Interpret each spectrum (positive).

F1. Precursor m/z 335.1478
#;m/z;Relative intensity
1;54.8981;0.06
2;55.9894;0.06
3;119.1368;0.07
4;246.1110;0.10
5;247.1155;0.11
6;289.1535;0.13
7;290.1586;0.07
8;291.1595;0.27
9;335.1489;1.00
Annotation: No confident match or formula. Retention 152 s.

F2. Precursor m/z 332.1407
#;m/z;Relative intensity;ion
1;66.9431;0.05;
2;152.0298;0.06;
3;245.1068;0.15;C17H13N2+ (loss of H6FNO3)
4;288.1500;0.28;C16H19FN3O+ (loss of CO2)
5;332.1401;1.00;C17H19FN3O3+ precursor
Annotation: C17H19FN3O3+; most likely C17H18FN3O3 as [M+H]+. No structure assigned. Likely class: Quinolines and derivatives. Estimated probability 0.93. Retention 146 s.

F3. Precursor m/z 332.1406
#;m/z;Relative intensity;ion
1;203.0607;0.02;
2;204.0689;0.03;
3;205.0770;0.03;C11H10FN2O+
4;231.0566;0.02;C12H8FN2O2+
5;231.0924;0.04;
6;245.1083;0.22;C14H14FN2O+ (loss of C3H5NO2)
7;268.1442;0.06;C16H18N3O+ (loss of CHFO2)
8;288.1504;0.43;C16H19FN3O+ (loss of CO2)
9;314.1292;0.02;C17H17FN3O2+ (loss of H2O)
10;332.1403;1.00;C17H19FN3O3+ precursor
Annotation: C17H19FN3O3+; most likely C17H18FN3O3 as [M+H]+. No structure assigned. Likely class: Quinolines and derivatives. Estimated probability 1.00. Retention 166 s.

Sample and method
Acquired on: Q Exactive
Treatment: Ciprofloxacin
Drug class: quinolone
Material: drug tablet or capsule
Method: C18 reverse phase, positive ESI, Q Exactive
Extract: methanol-water (1:1)
Data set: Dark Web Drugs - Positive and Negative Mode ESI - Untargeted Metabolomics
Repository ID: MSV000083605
